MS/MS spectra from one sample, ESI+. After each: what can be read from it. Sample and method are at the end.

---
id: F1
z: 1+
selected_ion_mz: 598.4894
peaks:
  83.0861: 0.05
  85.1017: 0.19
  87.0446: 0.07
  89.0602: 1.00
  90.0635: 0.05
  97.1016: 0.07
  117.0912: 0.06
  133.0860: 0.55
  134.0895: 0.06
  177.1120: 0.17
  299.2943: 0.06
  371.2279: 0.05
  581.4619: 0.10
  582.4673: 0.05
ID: The ion is C31H68NO9+. Class: Organooxygen compounds. tR 387 s.
Peak assignments: 581.4619 = C31H65O9+ (loss of NH3); 371.2279 = C16H35O9+; 299.2943 = C19H39O2+; 117.0912 = C6H13O2+; 97.1016 = C7H13+; 87.0446 = C4H7O2+; 85.1017 = C6H13+; 83.0861 = C6H11+

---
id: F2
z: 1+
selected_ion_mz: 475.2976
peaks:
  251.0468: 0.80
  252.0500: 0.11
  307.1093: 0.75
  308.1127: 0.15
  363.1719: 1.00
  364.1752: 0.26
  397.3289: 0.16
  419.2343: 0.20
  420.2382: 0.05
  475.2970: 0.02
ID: C28H44O4P+; most likely C28H43O4P as [M+H]+. No structure assigned. Class: Organic phosphoric acids and derivatives. tR 399 s.
Peak assignments: 475.2970 = C28H44O4P+ (precursor); 419.2343 = C24H36O4P+ (loss of C4H8); 363.1719 = C20H28O4P+; 307.1093 = C16H20O4P+; 251.0468 = C12H12O4P+
Ranked candidates for C28H43O4P [M+H]+: bis(2,4-ditert-butylphenyl) hydrogen phosphate, CC(C)(C)c1ccc(OP(=O)(O)Oc2ccc(C(C)(C)C)cc2C(C)(C)C)c(C(C)(C)C)c1, p=0.30; bis(2,6-ditert-butylphenyl) hydrogen phosphate, CC(C)(C)c1cccc(C(C)(C)C)c1OP(=O)(O)Oc1c(C(C)(C)C)cccc1C(C)(C)C, p=0.07; CC(C)(C)CC(C)(C)c1ccc(OP(=O)(O)Oc2ccc(C(C)(C)CC(C)(C)C)cc2)cc1, p=0.04; bis(3,5-ditert-butylphenyl) hydrogen phosphate, CC(C)(C)c1cc(OP(=O)(O)Oc2cc(C(C)(C)C)cc(C(C)(C)C)c2)cc(C(C)(C)C)c1, p=0.03; other, p=0.56

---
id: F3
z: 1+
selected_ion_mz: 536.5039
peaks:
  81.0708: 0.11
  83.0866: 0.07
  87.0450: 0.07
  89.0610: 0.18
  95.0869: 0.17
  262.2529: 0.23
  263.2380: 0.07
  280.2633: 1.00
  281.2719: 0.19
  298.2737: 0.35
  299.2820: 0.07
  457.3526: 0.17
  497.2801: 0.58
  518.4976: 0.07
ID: The ion is C34H66NO3+. tR 401 s.
Peak assignments: 298.2737 = C18H36NO2+; 280.2633 = C18H34NO+; 263.2380 = C18H31O+; 262.2529 = C18H32N+; 87.0450 = C4H7O2+; 83.0866 = C6H11+; 81.0708 = C6H9+

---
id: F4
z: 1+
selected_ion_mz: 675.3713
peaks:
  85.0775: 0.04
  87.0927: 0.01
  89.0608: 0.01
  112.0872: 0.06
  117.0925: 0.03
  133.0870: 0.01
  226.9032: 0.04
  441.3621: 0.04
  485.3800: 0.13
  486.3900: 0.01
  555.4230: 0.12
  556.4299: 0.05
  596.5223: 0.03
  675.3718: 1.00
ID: Not annotated. tR 405 s.

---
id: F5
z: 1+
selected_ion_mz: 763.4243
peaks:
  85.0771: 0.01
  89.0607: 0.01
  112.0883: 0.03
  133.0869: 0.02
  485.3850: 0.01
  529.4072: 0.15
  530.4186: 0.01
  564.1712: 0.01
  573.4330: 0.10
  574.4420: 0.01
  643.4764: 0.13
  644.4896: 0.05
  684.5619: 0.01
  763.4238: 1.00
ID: Unassigned. tR 407 s.

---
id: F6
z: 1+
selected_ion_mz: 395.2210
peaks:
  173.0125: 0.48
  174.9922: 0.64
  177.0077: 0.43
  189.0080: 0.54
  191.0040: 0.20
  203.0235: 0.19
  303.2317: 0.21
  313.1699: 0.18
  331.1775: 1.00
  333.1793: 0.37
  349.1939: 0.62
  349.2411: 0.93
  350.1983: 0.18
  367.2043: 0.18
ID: No confident match or formula. tR 423 s.

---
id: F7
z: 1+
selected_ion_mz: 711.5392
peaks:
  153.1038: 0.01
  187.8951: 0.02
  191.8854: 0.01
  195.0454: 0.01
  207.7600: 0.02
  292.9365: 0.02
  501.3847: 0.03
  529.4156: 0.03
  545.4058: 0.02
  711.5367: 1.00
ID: Unassigned. tR 429 s.

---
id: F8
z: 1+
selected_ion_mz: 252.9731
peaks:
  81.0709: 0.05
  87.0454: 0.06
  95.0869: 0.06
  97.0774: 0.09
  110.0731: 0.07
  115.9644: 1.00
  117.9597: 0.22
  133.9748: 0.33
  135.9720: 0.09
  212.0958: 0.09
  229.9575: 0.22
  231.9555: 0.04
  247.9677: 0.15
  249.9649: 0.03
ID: No confident match or formula. tR 429 s.

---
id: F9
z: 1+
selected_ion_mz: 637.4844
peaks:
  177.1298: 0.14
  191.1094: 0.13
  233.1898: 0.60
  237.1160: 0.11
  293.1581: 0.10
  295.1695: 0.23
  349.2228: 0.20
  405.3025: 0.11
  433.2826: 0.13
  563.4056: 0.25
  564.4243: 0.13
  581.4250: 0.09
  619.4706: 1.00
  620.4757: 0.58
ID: No annotation. tR 429 s.

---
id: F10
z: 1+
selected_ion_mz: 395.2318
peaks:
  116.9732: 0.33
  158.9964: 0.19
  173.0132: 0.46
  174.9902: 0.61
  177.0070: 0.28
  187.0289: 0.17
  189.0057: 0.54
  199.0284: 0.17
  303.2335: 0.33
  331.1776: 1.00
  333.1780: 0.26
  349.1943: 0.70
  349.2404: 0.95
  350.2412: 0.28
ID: Unassigned. tR 432 s.

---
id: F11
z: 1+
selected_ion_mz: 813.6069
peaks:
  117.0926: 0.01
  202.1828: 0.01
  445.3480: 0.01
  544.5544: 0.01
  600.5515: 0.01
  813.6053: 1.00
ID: No confident match or formula. tR 437 s.

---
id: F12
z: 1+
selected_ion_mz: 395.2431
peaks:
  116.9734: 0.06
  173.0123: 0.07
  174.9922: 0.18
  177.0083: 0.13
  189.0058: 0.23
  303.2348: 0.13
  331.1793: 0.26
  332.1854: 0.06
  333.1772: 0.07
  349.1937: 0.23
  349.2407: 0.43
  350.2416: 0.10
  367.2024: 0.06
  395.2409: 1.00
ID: Unassigned. tR 441 s.

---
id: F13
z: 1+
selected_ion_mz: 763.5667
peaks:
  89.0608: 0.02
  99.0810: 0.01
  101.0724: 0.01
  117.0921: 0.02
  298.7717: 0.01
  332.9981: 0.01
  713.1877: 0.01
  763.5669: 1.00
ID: No confident match or formula. tR 441 s.

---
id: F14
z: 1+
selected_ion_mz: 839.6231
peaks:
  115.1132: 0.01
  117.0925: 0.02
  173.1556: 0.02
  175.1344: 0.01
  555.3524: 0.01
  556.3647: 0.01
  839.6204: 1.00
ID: Not annotated. tR 443 s.

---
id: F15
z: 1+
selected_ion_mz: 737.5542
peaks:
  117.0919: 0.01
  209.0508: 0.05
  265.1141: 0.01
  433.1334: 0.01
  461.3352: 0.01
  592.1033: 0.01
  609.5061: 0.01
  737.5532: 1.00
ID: Not annotated. tR 443 s.

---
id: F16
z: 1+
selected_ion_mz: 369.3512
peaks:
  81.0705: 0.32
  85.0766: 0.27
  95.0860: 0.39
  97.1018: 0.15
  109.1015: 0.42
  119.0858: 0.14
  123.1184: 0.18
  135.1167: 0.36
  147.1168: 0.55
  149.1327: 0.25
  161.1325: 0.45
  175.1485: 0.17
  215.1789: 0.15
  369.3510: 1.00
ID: The ion is C27H45+. Class: Steroids and steroid derivatives. tR 445 s.
Peak assignments: 369.3510 = C27H45+ (precursor); 215.1789 = C16H23+; 175.1485 = C13H19+; 161.1325 = C12H17+; 149.1327 = C11H17+; 147.1168 = C11H15+; 135.1167 = C10H15+; 119.0858 = C9H11+; 109.1015 = C8H13+; 97.1018 = C7H13+; 95.0860 = C7H11+; 81.0705 = C6H9+

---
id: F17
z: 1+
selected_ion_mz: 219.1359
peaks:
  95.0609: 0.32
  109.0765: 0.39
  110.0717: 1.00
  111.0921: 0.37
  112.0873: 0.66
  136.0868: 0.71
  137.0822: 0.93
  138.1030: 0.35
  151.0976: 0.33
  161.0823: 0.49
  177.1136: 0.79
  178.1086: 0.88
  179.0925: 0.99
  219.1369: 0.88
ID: The ion is C10H15N6+. tR 447 s.
Peak assignments: 219.1369 = C10H15N6+ (precursor); 178.1086 = C8H12N5+ (loss of C2H3N); 161.0823 = C8H9N4+ (loss of C2H6N2); 151.0976 = C7H11N4+ (loss of C3H4N2); 138.1030 = C7H12N3+ (loss of C3H3N3); 137.0822 = C6H9N4+ (loss of C4H6N2); 136.0868 = C7H10N3+ (loss of C3H5N3); 112.0873 = C5H10N3+; 111.0921 = C6H11N2+; 110.0717 = C5H8N3+; 109.0765 = C6H9N2+; 95.0609 = C5H7N2+

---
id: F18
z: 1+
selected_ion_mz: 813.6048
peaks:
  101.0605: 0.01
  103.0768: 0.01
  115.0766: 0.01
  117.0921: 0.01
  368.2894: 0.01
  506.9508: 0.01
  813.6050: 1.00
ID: No annotation. tR 449 s.

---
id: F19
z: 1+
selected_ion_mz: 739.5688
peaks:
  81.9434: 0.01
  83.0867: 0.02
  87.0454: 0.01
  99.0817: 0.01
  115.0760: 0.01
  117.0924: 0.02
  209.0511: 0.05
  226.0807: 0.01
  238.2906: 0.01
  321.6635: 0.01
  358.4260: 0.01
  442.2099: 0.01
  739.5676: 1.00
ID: No annotation. tR 450 s.

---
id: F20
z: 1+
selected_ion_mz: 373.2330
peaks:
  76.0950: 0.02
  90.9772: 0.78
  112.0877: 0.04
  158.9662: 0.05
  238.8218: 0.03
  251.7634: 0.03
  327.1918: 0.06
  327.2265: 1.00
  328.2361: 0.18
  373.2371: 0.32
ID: No annotation. tR 452 s.

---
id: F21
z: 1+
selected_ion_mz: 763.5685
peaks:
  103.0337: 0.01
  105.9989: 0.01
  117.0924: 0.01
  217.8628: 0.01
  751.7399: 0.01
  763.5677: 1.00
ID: No annotation. tR 453 s.

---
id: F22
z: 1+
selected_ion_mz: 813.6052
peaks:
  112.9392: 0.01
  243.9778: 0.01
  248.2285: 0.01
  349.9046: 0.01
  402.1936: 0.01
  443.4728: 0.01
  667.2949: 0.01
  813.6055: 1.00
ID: No annotation. tR 457 s.

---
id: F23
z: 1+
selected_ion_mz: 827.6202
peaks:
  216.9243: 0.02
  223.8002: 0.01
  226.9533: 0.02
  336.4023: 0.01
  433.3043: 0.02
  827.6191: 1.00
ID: Unassigned. tR 459 s.

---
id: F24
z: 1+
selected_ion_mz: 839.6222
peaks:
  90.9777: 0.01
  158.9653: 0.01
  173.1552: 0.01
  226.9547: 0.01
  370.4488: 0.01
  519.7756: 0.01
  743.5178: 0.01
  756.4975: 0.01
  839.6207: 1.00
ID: No confident match or formula. tR 461 s.

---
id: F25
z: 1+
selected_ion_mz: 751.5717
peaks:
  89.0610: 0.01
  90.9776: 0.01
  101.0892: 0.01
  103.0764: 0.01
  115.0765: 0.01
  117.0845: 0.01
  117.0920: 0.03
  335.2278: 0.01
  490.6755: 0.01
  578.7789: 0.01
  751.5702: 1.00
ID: Not annotated. tR 462 s.

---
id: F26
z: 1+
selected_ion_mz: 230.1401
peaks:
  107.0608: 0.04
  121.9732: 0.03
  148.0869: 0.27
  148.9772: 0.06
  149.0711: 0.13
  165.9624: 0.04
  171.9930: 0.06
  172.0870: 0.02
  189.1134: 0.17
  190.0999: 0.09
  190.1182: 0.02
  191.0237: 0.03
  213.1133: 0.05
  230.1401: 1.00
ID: The ion is C12H16N5+. tR 467 s.
Peak assignments: 230.1401 = C12H16N5+ (precursor); 213.1133 = C12H13N4+ (loss of NH3); 189.1134 = C10H13N4+ (loss of C2H3N); 172.0870 = C10H10N3+ (loss of C2H6N2); 148.0869 = C8H10N3+ (loss of C4H6N2); 107.0608 = C6H7N2+

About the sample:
Source: Homo sapiens
Acquired on: Q Exactive
Preparation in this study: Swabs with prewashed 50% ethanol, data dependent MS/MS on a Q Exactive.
Material: skin or object surface swab
Extract: 50% ethanol swab
Title: MS Group 4 Person 4.1 through 4.4
